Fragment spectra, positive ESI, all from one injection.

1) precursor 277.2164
1) 55.055 [21] C4H7+
2) 56.057 [22]
3) 56.965 [24]
4) 57.033 [38] C3H5O+
5) 57.071 [66] C4H9+
6) 69.070 [40] C5H9+
7) 79.054 [55] C6H7+
8) 81.070 [47] C6H9+
9) 82.075 [23]
10) 85.100 [16]
11) 91.053 [23]
12) 93.070 [35] C7H9+
13) 95.049 [16] C6H7O+
14) 95.085 [53] C7H11+
15) 97.103 [15]
16) 103.038 [23]
17) 104.049 [19]
18) 105.070 [17] C8H9+
19) 107.085 [52] C8H11+
20) 109.100 [46]
21) 114.061 [15]
22) 121.100 [100] C9H13+
23) 122.103 [16]
24) 124.050 [15]
25) 133.099 [20]
26) 135.043 [22]
27) 137.057 [17]
28) 147.080 [41] C10H11O+
29) 147.115 [15]
30) 149.133 [27] C11H17+
31) 150.133 [16]
32) 159.115 [19]
33) 197.132 [15] C15H17+ (loss of C3H12O2)
34) 201.045 [36]
35) 207.136 [15]
36) 207.172 [26]
Interpretation: The ion is C18H29O2+. It comes off at 3.4 min.

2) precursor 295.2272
1) 55.017 [10]
2) 55.054 [19] C4H7+
3) 57.070 [17] C4H9+
4) 67.054 [25] C5H7+
5) 69.070 [18] C5H9+
6) 71.086 [100] C5H11+
7) 79.054 [52] C6H7+
8) 81.033 [7] C5H5O+
9) 81.070 [38] C6H9+
10) 83.049 [6] C5H7O+
11) 83.085 [17] C6H11+
12) 85.065 [8] C5H9O+
13) 91.054 [21] C7H7+
14) 93.070 [37] C7H9+
15) 95.085 [25] C7H11+
16) 97.065 [11] C6H9O+
17) 97.100 [6] C7H13+
18) 99.080 [38] C6H11O+
19) 105.071 [11]
20) 107.086 [30] C8H11+
21) 109.101 [10] C8H13+
22) 119.086 [6] C9H11+
23) 120.089 [9]
24) 123.080 [7] C8H11O+
25) 133.064 [6]
26) 133.100 [13]
27) 135.116 [24] C10H15+
28) 139.111 [7]
29) 147.117 [8] C11H15+
30) 149.096 [6]
31) 149.133 [6] C11H17+
32) 151.113 [18] C10H15O+
33) 161.133 [18] C12H17+
34) 163.112 [9] C11H15O+
35) 165.128 [7]
36) 179.143 [52] C12H19O+
Interpretation: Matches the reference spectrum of FA 18:3;O: C18H30O3, ion [M+H]+. It comes off at 3.5 min.

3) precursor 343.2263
1) 55.018 [99] C3H3O+
2) 55.054 [88] C4H7+
3) 57.070 [32] C4H9+
4) 67.054 [47] C5H7+
5) 68.058 [21]
6) 69.070 [88] C5H9+
7) 71.086 [17] C5H11+
8) 76.040 [50]
9) 77.037 [28]
10) 79.054 [100] C6H7+
11) 80.058 [20]
12) 81.070 [60] C6H9+
13) 83.049 [16] C5H7O+
14) 91.054 [88] C7H7+
15) 93.069 [41] C7H9+
16) 96.089 [20]
17) 97.064 [23] C6H9O+
18) 97.967 [19]
19) 105.054 [17] C4H9O3+
20) 105.068 [51]
21) 107.049 [16] C7H7O+
22) 109.063 [25]
23) 117.069 [74] C9H9+
24) 123.893 [21]
25) 131.049 [19] C9H7O+
26) 131.084 [29]
27) 137.094 [20]
28) 141.068 [20]
29) 145.099 [21]
30) 153.069 [17] C12H9+
31) 169.100 [16] C13H13+
32) 171.115 [18]
33) 173.009 [14]
34) 179.820 [16]
35) 181.062 [16]
36) 182.103 [21]
Interpretation: The ion is C22H31O3+. It comes off at 4.1 min.

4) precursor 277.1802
1) 53.039 [9] C4H5+
2) 55.018 [100] C3H3O+
3) 55.055 [24] C4H7+
4) 56.021 [10]
5) 65.038 [3]
6) 67.055 [16] C5H7+
7) 69.033 [14] C4H5O+
8) 77.039 [17] C6H5+
9) 79.054 [15] C6H7+
10) 81.070 [56] C6H9+
11) 82.073 [7]
12) 83.013 [4]
13) 83.049 [6] C5H7O+
14) 91.054 [19] C7H7+
15) 93.070 [18] C7H9+
16) 95.084 [12]
17) 105.068 [13]
18) 106.072 [4]
19) 107.086 [6] C8H11+
20) 109.064 [23]
21) 111.043 [4]
22) 115.053 [5] C9H7+
23) 117.068 [6]
24) 119.087 [6]
25) 125.059 [9] C7H9O2+
26) 133.100 [6]
27) 135.080 [4]
28) 137.059 [18] C8H9O2+
29) 141.069 [6] C11H9+
30) 145.065 [4]
31) 149.096 [4] C10H13O+
32) 161.101 [3]
33) 171.858 [4]
34) 187.111 [4] C13H15O+ (loss of C4H10O2)
35) 195.114 [4]
36) 201.046 [7]
Interpretation: The ion is C17H25O3+. It comes off at 1.7 min.

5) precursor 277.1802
1) 55.054 [7] C4H7+
2) 57.033 [2]
3) 57.071 [2]
4) 67.055 [5] C5H7+
5) 68.058 [3]
6) 69.033 [2]
7) 69.070 [10] C5H9+
8) 72.044 [3]
9) 79.055 [4]
10) 81.032 [3]
11) 81.071 [21] C6H9+
12) 83.086 [4] C6H11+
13) 93.070 [6] C7H9+
14) 95.084 [5] C7H11+
15) 107.085 [3]
16) 109.064 [6] C7H9O+
17) 109.102 [3]
18) 111.043 [14] C6H7O2+
19) 113.095 [3]
20) 123.116 [3]
21) 133.100 [9]
22) 135.116 [6]
23) 137.059 [100] C8H9O2+
24) 138.064 [12]
25) 139.074 [3]
26) 143.083 [3]
27) 147.081 [4] C10H11O+
28) 156.092 [4]
29) 161.095 [3]
30) 165.091 [3]
31) 167.106 [3]
32) 173.095 [3]
33) 175.148 [4] C13H19+
34) 187.109 [2]
35) 201.047 [4]
36) 236.173 [3]
Interpretation: The ion is C17H25O3+. It comes off at 2.4 min.

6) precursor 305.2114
1) 55.055 [5]
2) 57.069 [3]
3) 69.070 [5] C5H9+
4) 72.043 [3]
5) 79.054 [2]
6) 81.070 [14] C6H9+
7) 83.048 [4]
8) 83.084 [4]
9) 95.085 [6] C7H11+
10) 109.065 [5] C7H9O+
11) 109.101 [4]
12) 111.043 [9] C6H7O2+
13) 119.085 [4] C9H11+
14) 121.100 [6] C9H13+
15) 123.077 [3]
16) 125.058 [4]
17) 129.068 [3]
18) 131.083 [4]
19) 133.101 [7] C10H13+
20) 135.079 [4]
21) 135.116 [4]
22) 137.059 [100] C8H9O2+
23) 138.064 [16]
24) 139.074 [4]
25) 147.117 [4] C11H15+
26) 149.096 [2]
27) 149.135 [3]
28) 161.096 [5] C11H13O+
29) 161.132 [3]
30) 163.113 [3]
31) 165.089 [4]
32) 175.111 [6] C12H15O+
33) 175.147 [4]
34) 178.130 [3]
35) 203.144 [3]
36) 207.137 [2]
Interpretation: The ion is C19H29O3+. It comes off at 3.4 min.

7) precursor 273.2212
1) 55.053 [19] C4H7+
2) 56.057 [15]
3) 71.050 [17] C4H7O+
4) 81.069 [19] C6H9+
5) 85.064 [100] C5H9O+
6) 93.068 [24]
7) 106.085 [16]
8) 109.101 [25] C8H13+
9) 119.085 [29] C9H11+
10) 121.101 [26] C9H13+
11) 129.070 [26] C10H9+
12) 131.086 [23] C10H11+
13) 133.100 [32]
14) 135.116 [25] C10H15+
15) 142.076 [18]
16) 143.085 [17] C11H11+
17) 145.101 [35] C11H13+
18) 147.117 [61] C11H15+
19) 149.130 [15]
20) 159.117 [16] C12H15+
21) 170.072 [18]
22) 172.120 [31]
23) 173.132 [24] C13H17+
24) 184.119 [15]
25) 185.133 [17] C14H17+ (loss of C5H12O)
26) 187.148 [15] C14H19+ (loss of C5H10O)
27) 189.163 [23] C14H21+ (loss of C5H8O)
28) 199.146 [22]
29) 213.163 [16] C16H21+ (loss of C3H8O)
30) 215.180 [44] C16H23+ (loss of C3H6O)
31) 216.186 [17]
32) 217.158 [18] C15H21O+ (loss of C4H8)
33) 229.196 [19] C17H25+ (loss of C2H4O)
34) 255.212 [26] C19H27+ (loss of H2O)
35) 256.215 [24]
36) 257.229 [18]
Interpretation: The ion is C19H29O+. It comes off at 4.5 min.

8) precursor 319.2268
1) 55.054 [94] C4H7+
2) 56.965 [6]
3) 57.032 [16]
4) 67.054 [14] C5H7+
5) 68.060 [8]
6) 69.070 [27] C5H9+
7) 71.048 [7] C4H7O+
8) 77.039 [18] C6H5+
9) 79.054 [60] C6H7+
10) 81.069 [14] C6H9+
11) 91.054 [100] C7H7+
12) 92.055 [18]
13) 93.068 [12]
14) 96.050 [6]
15) 96.087 [13]
16) 103.054 [21] C8H7+
17) 105.069 [52] C8H9+
18) 107.050 [9]
19) 115.053 [42]
20) 116.062 [13] C9H8+•
21) 117.069 [29]
22) 121.065 [15] C8H9O+
23) 123.078 [7]
24) 128.060 [40]
25) 129.070 [10] C10H9+
26) 130.078 [18] C10H10+•
27) 141.069 [6] C11H9+
28) 142.077 [17] C11H10+•
29) 155.084 [15]
30) 156.093 [15] C12H12+•
31) 157.100 [8] C12H13+
32) 159.116 [9]
33) 175.114 [6]
34) 186.134 [13]
35) 192.095 [8]
36) 209.096 [11]
Interpretation: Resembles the [M+H]+ spectrum of Dihydrotestosterone (CC12CCC3C(CCC4CC(=O)CCC43C)C1CCC2O, m/z 291.2319); the precursor differs by +CO. Ion C20H31O3+, neutral C20H30O3. The scaffold is a hypothesis. It comes off at 2.2 min.

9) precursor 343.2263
1) 55.018 [34] C3H3O+
2) 69.069 [89] C5H9+
3) 71.091 [23]
4) 79.053 [37] C6H7+
5) 83.086 [26] C6H11+
6) 89.059 [48]
7) 91.054 [32] C7H7+
8) 95.086 [48] C7H11+
9) 97.064 [89] C6H9O+
10) 105.070 [29] C8H9+
11) 129.069 [25] C10H9+
12) 131.085 [100] C10H11+
13) 133.101 [24] C10H13+
14) 135.079 [36]
15) 135.116 [25]
16) 143.086 [49] C11H11+
17) 145.101 [47] C11H13+
18) 159.079 [45]
19) 163.112 [31] C11H15O+
20) 167.085 [35] C13H11+
21) 171.080 [31] C12H11O+
22) 171.116 [29] C13H15+
23) 177.127 [23] C12H17O+
24) 185.134 [30]
25) 187.149 [39] C14H19+
26) 195.117 [84] C15H15+
27) 197.127 [34]
28) 201.126 [32] C14H17O+
29) 213.127 [31] C15H17O+
30) 231.139 [80] C15H19O2+
31) 237.127 [26]
32) 240.231 [27]
33) 297.218 [26]
34) 325.214 [46] C22H29O2+ (loss of H2O)
35) 327.196 [37] C21H27O3+ (loss of CH4)
36) 343.228 [30] C22H31O3+ precursor
Interpretation: The ion is C22H31O3+. It comes off at 2.4 min.

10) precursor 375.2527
1) 55.054 [25] C4H7+
2) 57.069 [25] C4H9+
3) 60.044 [69]
4) 67.053 [30] C5H7+
5) 69.070 [21] C5H9+
6) 71.087 [46]
7) 81.070 [40] C6H9+
8) 91.052 [25]
9) 99.080 [100] C6H11O+
10) 107.083 [15]
11) 109.102 [16]
12) 115.055 [17] C9H7+
13) 117.069 [31] C9H9+
14) 119.085 [60] C9H11+
15) 121.101 [22] C9H13+
16) 129.054 [30] C6H9O3+
17) 135.116 [16] C10H15+
18) 137.041 [15]
19) 140.037 [14]
20) 145.100 [20]
21) 151.111 [18] C10H15O+
22) 157.101 [14] C12H13+
23) 159.114 [16]
24) 177.128 [18]
25) 185.131 [16] C14H17+
26) 187.111 [15] C13H15O+
27) 202.169 [16]
28) 203.140 [19]
29) 228.071 [14]
30) 237.110 [15]
31) 257.229 [18]
32) 267.211 [25] C20H27+
33) 275.200 [16] C18H27O2+
34) 285.221 [15] C20H29O+ (loss of C3H6O3)
35) 299.199 [16] C20H27O2+ (loss of C3H8O2)
36) 304.192 [14]
Interpretation: The ion is C23H35O4+. It comes off at 2.4 min.

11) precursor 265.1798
1) 53.939 [7]
2) 54.985 [7]
3) 55.054 [5] C4H7+
4) 57.070 [100] C4H9+
5) 58.073 [6]
6) 67.019 [14]
7) 67.055 [12] C5H7+
8) 68.050 [7]
9) 69.069 [14] C5H9+
10) 71.084 [14]
11) 77.038 [12] C6H5+
12) 79.054 [36] C6H7+
13) 91.054 [28] C7H7+
14) 93.069 [18] C7H9+
15) 95.049 [6] C6H7O+
16) 97.085 [6]
17) 105.070 [22] C8H9+
18) 106.075 [10]
19) 107.085 [22] C8H11+
20) 115.054 [8] C9H7+
21) 119.086 [14] C9H11+
22) 121.099 [9]
23) 123.078 [8]
24) 128.061 [8]
25) 131.087 [14]
26) 135.107 [7]
27) 141.069 [8] C11H9+
28) 148.084 [10]
29) 148.110 [5]
30) 165.070 [9]
31) 174.036 [9]
32) 179.081 [8]
33) 187.110 [6]
34) 189.068 [8]
35) 191.083 [7]
36) 209.096 [6]
Interpretation: The ion is C16H25O3+. It comes off at 1.5 min.

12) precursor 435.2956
1) 55.054 [30] C4H7+
2) 56.057 [5]
3) 57.070 [100] C4H9+
4) 58.065 [5]
5) 67.054 [21] C5H7+
6) 71.048 [5] C4H7O+
7) 71.086 [4]
8) 73.027 [4]
9) 81.069 [5]
10) 83.049 [22] C5H7O+
11) 85.066 [8] C5H9O+
12) 89.023 [4] C3H5O3+
13) 89.060 [57] C4H9O2+
14) 90.064 [9]
15) 93.069 [5] C7H9+
16) 97.062 [3]
17) 99.041 [3]
18) 101.060 [6] C5H9O2+
19) 101.095 [9] C6H13O+
20) 107.069 [5]
21) 111.044 [36] C6H7O2+
22) 113.060 [17] C6H9O2+
23) 115.038 [5]
24) 125.058 [2]
25) 127.076 [5] C7H11O2+
26) 131.083 [5]
27) 136.931 [10]
28) 137.058 [4]
29) 155.070 [59] C8H11O3+
30) 156.073 [10]
31) 157.085 [5] C8H13O3+
32) 173.080 [9] C8H13O4+
33) 216.138 [3]
34) 260.152 [4]
35) 270.157 [4]
36) 353.143 [2]
Interpretation: C22H43O8+; most likely C22H42O8 as [M+H]+. No structure assigned. It comes off at 3.2 min.
Candidates for C22H42O8 [M+H]+, with the chance of each: Bis[2-(2-butoxyethoxy)ethyl] hexandioate, CCCCOCCOCCOC(=O)CCCCC(=O)OCCOCCOCCCC: 17%; not listed: 83%

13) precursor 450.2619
1) 55.054 [9] C4H7+
2) 62.060 [81] C2H8NO+
3) 76.076 [7] C3H10NO+
4) 95.086 [7] C7H11+
5) 98.983 [15] H4O4P+
6) 105.071 [7] C8H9+
7) 107.085 [18] C8H11+
8) 113.095 [11]
9) 123.079 [8]
10) 124.081 [7]
11) 131.071 [6] C6H11O3+
12) 135.115 [8]
13) 137.095 [6]
14) 141.093 [8]
15) 142.940 [6]
16) 147.116 [8] C11H15+
17) 155.068 [10]
18) 199.034 [10]
19) 216.063 [13] C5H15NO6P+
20) 226.165 [7]
21) 235.206 [12] C16H27O+
22) 250.150 [6]
23) 263.125 [6]
24) 285.106 [9]
25) 309.241 [100] C19H33O3+
26) 310.244 [16]
27) 343.191 [8]
28) 379.171 [6]
29) 380.181 [9] C16H31NO7P+ (loss of C5H10)
30) 392.248 [7]
31) 406.257 [7]
32) 406.938 [41]
33) 407.940 [10]
34) 412.184 [7]
35) 435.190 [6]
36) 450.258 [6] C21H41NO7P+ precursor
Interpretation: Lipid: LPE 16:2 (C21H40NO7P, [M+H]+). It comes off at 1.0 min.

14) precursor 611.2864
1) 59.049 [13] C3H7O+
2) 72.082 [9] C4H10N+
3) 98.982 [11]
4) 107.086 [8] C8H11+
5) 164.928 [9]
6) 184.072 [9] C7H10N3O3+
7) 345.235 [13]
8) 347.717 [13]
9) 391.273 [14]
10) 421.237 [18]
11) 422.241 [13]
12) 423.231 [8] C30H31O2+
13) 435.251 [13]
14) 451.211 [17]
15) 461.228 [12] C27H31N3O4+•
16) 465.229 [35] C29H29N4O2+
17) 466.231 [27]
18) 476.252 [13] C28H34N3O4+
19) 477.268 [9]
20) 493.258 [9]
21) 494.265 [48]
22) 495.267 [20]
23) 496.273 [10]
24) 514.952 [10]
25) 535.280 [10]
26) 536.272 [13]
27) 538.256 [76] C34H36NO5+ (loss of CH3N3O)
28) 539.261 [35]
29) 540.262 [10]
30) 551.262 [12] C33H35N4O4+ (loss of C2H4O2)
31) 565.277 [20]
32) 566.284 [23]
33) 567.295 [100] C34H39N4O4+ (loss of CO2)
34) 568.300 [31]
35) 569.296 [10]
36) 611.285 [43] C35H39N4O6+ precursor
Interpretation: C35H39N4O6+; most likely C35H38N4O6 as [M+H]+. No structure assigned. Class: Tetrapyrroles and derivatives. It comes off at 3.3 min.

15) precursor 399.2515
1) 53.037 [5]
2) 55.055 [52] C4H7+
3) 56.057 [7]
4) 57.070 [100] C4H9+
5) 59.049 [24] C3H7O+
6) 83.086 [75] C6H11+
7) 84.042 [6]
8) 84.090 [7]
9) 88.023 [7]
10) 89.059 [11] C4H9O2+
11) 98.982 [11]
12) 101.096 [71] C6H13O+
13) 102.099 [15]
14) 103.038 [7]
15) 109.102 [9]
16) 114.098 [7]
17) 123.080 [7]
18) 128.069 [7]
19) 140.037 [10]
20) 143.011 [14] C2H8O5P+
21) 146.105 [5]
22) 155.105 [19]
23) 185.130 [10]
24) 191.141 [8]
25) 195.114 [5]
26) 199.073 [84] C6H16O5P+
27) 220.133 [15]
28) 243.100 [8] C8H20O6P+
29) 275.177 [7]
30) 279.176 [5]
31) 299.162 [9] C12H28O6P+
32) 311.194 [5]
33) 312.202 [5]
34) 343.209 [6]
35) 365.208 [4]
36) 377.199 [7]
Interpretation: Tentative: Tri(butoxyethyl)phosphate (C18H39O7P, [M+H]+), CCCCOCCOP(=O)(OCCOCCCC)OCCOCCCC, or a close isomer. It comes off at 3.6 min.

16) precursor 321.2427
1) 55.018 [13] C3H3O+
2) 55.053 [16] C4H7+
3) 57.070 [27] C4H9+
4) 67.055 [15] C5H7+
5) 69.069 [36] C5H9+
6) 71.049 [8] C4H7O+
7) 77.039 [7] C6H5+
8) 79.054 [15] C6H7+
9) 81.070 [35] C6H9+
10) 82.073 [16]
11) 91.054 [30] C7H7+
12) 93.070 [58] C7H9+
13) 95.085 [15] C7H11+
14) 97.063 [10]
15) 105.069 [20]
16) 106.073 [10]
17) 107.085 [100] C8H11+
18) 108.090 [10]
19) 109.101 [20] C8H13+
20) 117.069 [21] C9H9+
21) 119.085 [26] C9H11+
22) 121.100 [40] C9H13+
23) 123.116 [13] C9H15+
24) 129.071 [9] C10H9+
25) 131.085 [13] C10H11+
26) 133.100 [14] C10H13+
27) 135.117 [21] C10H15+
28) 143.087 [11]
29) 145.101 [16] C11H13+
30) 147.117 [27] C11H15+
31) 149.133 [14] C11H17+
32) 150.135 [8]
33) 159.081 [11] C11H11O+
34) 159.116 [10] C12H15+
35) 169.100 [8] C13H13+
36) 193.100 [8]
Interpretation: The ion is C20H33O3+. It comes off at 2.6 min.

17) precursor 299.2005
1) 57.070 [40] C4H9+
2) 69.070 [24] C5H9+
3) 79.054 [30] C6H7+
4) 91.055 [70] C7H7+
5) 93.068 [34]
6) 97.064 [37]
7) 99.079 [23]
8) 105.068 [36]
9) 107.085 [41] C8H11+
10) 109.064 [32] C7H9O+
11) 117.070 [25] C9H9+
12) 119.085 [22] C9H11+
13) 121.066 [27]
14) 122.104 [29]
15) 129.067 [27]
16) 130.077 [31] C10H10+•
17) 131.085 [78] C10H11+
18) 143.086 [37]
19) 145.101 [50] C11H13+
20) 147.080 [32] C10H11O+
21) 155.086 [41] C12H11+
22) 157.101 [100] C12H13+
23) 159.116 [22]
24) 161.095 [25] C11H13O+
25) 169.101 [50] C13H13+
26) 171.116 [33] C13H15+
27) 173.133 [25] C13H17+
28) 185.132 [30] C14H17+
29) 187.110 [24]
30) 193.100 [24]
31) 199.147 [55] C15H19+
32) 201.087 [25]
33) 211.147 [50] C16H19+ (loss of C4H8O2)
34) 237.164 [48] C18H21+ (loss of C2H6O2)
35) 239.176 [38]
36) 299.202 [44] C20H27O2+ precursor
Interpretation: The ion is C20H27O2+. It comes off at 1.5 min.

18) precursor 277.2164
1) 55.055 [38] C4H7+
2) 57.070 [45] C4H9+
3) 67.055 [44] C5H7+
4) 69.070 [16] C5H9+
5) 79.053 [40] C6H7+
6) 81.069 [41] C6H9+
7) 83.050 [15] C5H7O+
8) 87.043 [13] C4H7O2+
9) 91.054 [23] C7H7+
10) 93.070 [65] C7H9+
11) 95.086 [49] C7H11+
12) 99.042 [22]
13) 107.086 [100] C8H11+
14) 109.065 [24] C7H9O+
15) 119.084 [14]
16) 121.100 [82] C9H13+
17) 122.095 [23]
18) 123.080 [14] C8H11O+
19) 125.060 [19] C7H9O2+
20) 133.102 [23] C10H13+
21) 135.116 [81] C10H15+
22) 136.119 [21]
23) 137.058 [31]
24) 137.094 [13]
25) 138.985 [14]
26) 147.077 [13]
27) 149.060 [25] C9H9O2+
28) 149.132 [24] C11H17+
29) 151.074 [14]
30) 173.129 [16]
31) 189.126 [13]
32) 199.139 [18]
33) 202.168 [23]
34) 223.205 [13] C15H27O+ (loss of C3H2O)
35) 231.173 [18]
36) 277.215 [14] C18H29O2+ precursor
Interpretation: The ion is C18H29O2+. It comes off at 2.2 min.

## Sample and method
Species: Tunicata
MS platform: 6545 Q-TOF LC/MS
Preparation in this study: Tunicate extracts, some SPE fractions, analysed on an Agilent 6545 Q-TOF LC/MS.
Method: Agilent 6545 Q-TOF LC/MS
Material: tunicate
Data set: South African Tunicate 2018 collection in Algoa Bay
Keywords: tunicate, Didemnum, lissoclinum, Proteobacteria, Natural Product, South African
